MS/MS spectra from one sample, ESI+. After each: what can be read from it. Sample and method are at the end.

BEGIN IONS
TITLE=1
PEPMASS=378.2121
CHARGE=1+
81.070 117 C6H9+
83.050 128 C5H7O+
85.029 101 C4H5O2+
85.065 320 C5H9O+
93.070 147 C7H9+
95.049 140 C6H7O+
95.086 198 C7H11+
97.065 999 C6H9O+
99.044 752 C5H7O2+
99.080 188 C6H11O+
101.060 363 C5H9O2+
107.086 147 C8H11+
109.065 209 C7H9O+
109.101 111 C8H13+
111.081 307 C7H11O+
113.060 342 C6H9O2+
115.075 362 C6H11O2+
121.101 99 C9H13+
123.080 383
125.060 130 C7H9O2+
137.096 130 C9H13O+
141.091 245 C8H13O2+
END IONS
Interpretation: Composition C17H32NO8+; not identified further. (p = 0.95). Eluted at 6.8 min.
Chance of each structure for C17H28O8 [M+NH4]+: C(OCC(COCC1CO1)(COCC1CO1)COCC1CO1)C1CO1, p=0.25 | not listed, p=0.75

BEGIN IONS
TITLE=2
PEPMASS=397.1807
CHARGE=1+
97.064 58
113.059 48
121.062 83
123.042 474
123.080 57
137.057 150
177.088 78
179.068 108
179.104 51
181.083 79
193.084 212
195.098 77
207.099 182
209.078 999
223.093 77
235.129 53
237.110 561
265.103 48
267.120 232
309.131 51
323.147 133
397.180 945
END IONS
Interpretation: No annotation. Eluted at 6.8 min.

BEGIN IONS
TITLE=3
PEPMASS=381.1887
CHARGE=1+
109.101 44 C8H13+
121.062 77
123.042 237
123.081 47
137.058 100
177.089 47 C9H14NaO2+
179.068 74
179.104 82 C9H16NaO2+
181.083 45
193.084 225
195.099 188
209.078 481 C9H14NaO4+
223.094 96 C10H16NaO4+
235.131 49 C12H20NaO3+
237.110 174
251.089 52 C11H16NaO5+
251.126 62 C12H20NaO4+
267.121 68 C12H20NaO5+
293.173 58 C15H26NaO4+ (C3H4O3 lost)
321.168 56 C16H26NaO5+ (C2H4O2 lost)
323.147 149 C15H24NaO6+ (C3H6O lost)
381.189 999 precursor
END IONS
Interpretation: Likely formula C18H30O7 ([M+Na]+, ion C18H30NaO7+). (p = 0.96). Eluted at 6.8 min.

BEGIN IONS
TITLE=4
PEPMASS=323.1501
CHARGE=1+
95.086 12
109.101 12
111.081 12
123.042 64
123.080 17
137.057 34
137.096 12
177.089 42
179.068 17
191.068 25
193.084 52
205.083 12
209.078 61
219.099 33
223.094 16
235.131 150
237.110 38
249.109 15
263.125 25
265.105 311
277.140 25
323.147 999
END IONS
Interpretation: Unassigned. Eluted at 6.8 min.

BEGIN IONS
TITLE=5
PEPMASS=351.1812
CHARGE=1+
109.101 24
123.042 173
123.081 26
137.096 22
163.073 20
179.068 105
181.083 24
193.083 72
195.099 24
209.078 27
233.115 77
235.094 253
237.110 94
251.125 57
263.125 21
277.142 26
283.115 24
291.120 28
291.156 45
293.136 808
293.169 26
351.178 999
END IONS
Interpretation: No confident match or formula. Eluted at 6.8 min.

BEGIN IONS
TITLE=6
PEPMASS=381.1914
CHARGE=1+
97.065 64 C6H9O+
121.062 59
123.042 197
123.080 59
137.057 93
177.089 73 C9H14NaO2+
179.068 70
181.084 54
193.084 250
195.099 224
209.079 412 C9H14NaO4+
223.094 62 C10H16NaO4+
235.130 50 C12H20NaO3+
237.110 185
251.126 65 C12H20NaO4+
267.121 52 C12H20NaO5+
293.136 55 C14H22NaO5+ (C4H8O2 lost)
293.172 63 C15H26NaO4+ (C3H4O3 lost)
307.152 54 C15H24NaO5+ (C3H6O2 lost)
321.168 49 C16H26NaO5+ (C2H4O2 lost)
323.147 148 C15H24NaO6+ (C3H6O lost)
381.189 999 precursor
END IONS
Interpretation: Likely formula C18H30O7 ([M+Na]+, ion C18H30NaO7+). (p = 0.96). Eluted at 6.8 min.

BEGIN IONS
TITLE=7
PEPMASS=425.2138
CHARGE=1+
121.062 106
123.042 936
123.080 154
137.057 300
151.073 96 C7H12NaO2+
177.088 187 C9H14NaO2+
179.068 408
181.083 261
193.084 354
195.100 259
197.078 111 C8H14NaO4+
209.078 128 C9H14NaO4+
223.094 109 C10H16NaO4+
237.110 999
251.125 123 C12H20NaO4+
253.104 121 C11H18NaO5+
253.140 121 C12H22NaO4+
293.135 97 C14H22NaO5+
295.151 370 C14H24NaO5+
307.152 155
351.178 141 C17H28NaO6+ (C3H6O2 lost)
425.213 969 precursor
END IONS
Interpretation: Likely formula C20H34O8 ([M+Na]+, ion C20H34NaO8+). (p = 0.93). Eluted at 6.9 min.

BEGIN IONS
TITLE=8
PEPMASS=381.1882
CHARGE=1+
113.060 49 C6H9O2+
123.042 225
123.080 84
137.058 116
177.089 52 C9H14NaO2+
179.068 62
179.105 67 C9H16NaO2+
181.083 47
193.084 258
195.099 248
209.078 413 C9H14NaO4+
221.115 44 C11H18NaO3+
223.095 87 C10H16NaO4+
235.131 58 C12H20NaO3+
237.110 181
251.089 64 C11H16NaO5+
251.126 81 C12H20NaO4+
267.119 74 C12H20NaO5+
293.173 54 C15H26NaO4+ (C3H4O3 lost)
307.152 54 C15H24NaO5+ (C3H6O2 lost)
323.146 164 C15H24NaO6+ (C3H6O lost)
381.189 999 precursor
END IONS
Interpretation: Likely formula C18H30O7 ([M+Na]+, ion C18H30NaO7+). (p = 0.96). Eluted at 6.9 min.

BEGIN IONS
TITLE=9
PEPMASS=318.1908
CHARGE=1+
95.086 422 C7H11+
97.065 999 C6H9O+
99.044 420 C5H7O2+
99.080 126 C6H11O+
101.060 910 C5H9O2+
109.065 433 C7H9O+
109.101 331 C8H13+
111.044 126 C6H7O2+
111.080 138 C7H11O+
113.060 364 C6H9O2+
115.075 354 C6H11O2+
123.081 367
137.096 327 C9H13O+
141.091 174 C8H13O2+
155.107 406 C9H15O2+
157.086 145 C8H13O3+
165.091 197 C10H13O2+
169.086 623 C9H13O3+
179.107 154
183.102 183 C10H15O3+
207.102 123 C12H15O3+
225.112 214 C12H17O4+ (C3H11NO2 lost)
END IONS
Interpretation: Composition C15H28NO6+; not identified further. (p = 0.94). Eluted at 6.9 min.

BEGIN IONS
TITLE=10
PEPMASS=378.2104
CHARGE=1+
79.054 136 C6H7+
85.029 204 C4H5O2+
85.065 378 C5H9O+
93.070 160 C7H9+
95.049 153 C6H7O+
95.085 326 C7H11+
97.065 942 C6H9O+
99.044 999 C5H7O2+
99.080 120 C6H11O+
101.060 375 C5H9O2+
109.065 264 C7H9O+
109.101 111 C8H13+
111.080 517 C7H11O+
113.060 559 C6H9O2+
115.075 400 C6H11O2+
121.101 122 C9H13+
123.080 425
125.060 135 C7H9O2+
137.096 147 C9H13O+
141.091 250 C8H13O2+
157.086 111 C8H13O3+
378.213 122 precursor
END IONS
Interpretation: Composition C17H32NO8+; not identified further. (p = 0.95). Eluted at 6.9 min.
Chance of each structure for C17H28O8 [M+NH4]+: C(OCC(COCC1CO1)(COCC1CO1)COCC1CO1)C1CO1, p=0.25 | not listed, p=0.75

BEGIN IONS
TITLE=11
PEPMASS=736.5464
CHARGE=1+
85.101 145 C6H13+
95.086 20
97.065 21
99.044 46 C5H7O2+
111.081 26
123.080 32
251.046 38
327.078 714
422.167 24
439.198 30
453.219 246 C20H34N2NaO8+
454.225 25
467.234 131 C21H36N2NaO8+
551.440 23
565.341 44
579.360 137 C29H52N2NaO8+
593.376 219 C30H54N2NaO8+
691.484 87 C37H68N2NaO8+ (C2H7N lost)
693.489 32
705.495 75
719.517 999 C39H72N2NaO8+ (NH3 lost)
END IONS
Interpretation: Level 4: C39H75N3O8 | [M+Na]+. Eluted at 6.9 min.

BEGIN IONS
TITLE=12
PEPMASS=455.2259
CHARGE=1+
121.062 118
123.042 800
137.057 245
179.068 126
179.105 114
181.083 132
193.083 405
195.099 256
207.098 96 C10H16NaO3+
209.078 576 C9H14NaO4+
211.094 111 C9H16NaO4+
221.116 108 C11H18NaO3+
223.095 154 C10H16NaO4+
235.130 150 C12H20NaO3+
237.109 560
249.110 112 C12H18NaO4+
251.125 208 C12H20NaO4+
253.104 101 C11H18NaO5+
267.119 417 C12H20NaO5+
295.152 370 C14H24NaO5+
325.162 227 C15H26NaO6+
455.223 999 precursor
END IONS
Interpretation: Likely formula C21H36O9 ([M+Na]+, ion C21H36NaO9+). (p = 0.92). Eluted at 6.9 min.

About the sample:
Instrument: Q Exactive
Sample: run type: blank
Data set: Bacterial inhibitory zone exp 20190118
Keywords: bacteria
Accession: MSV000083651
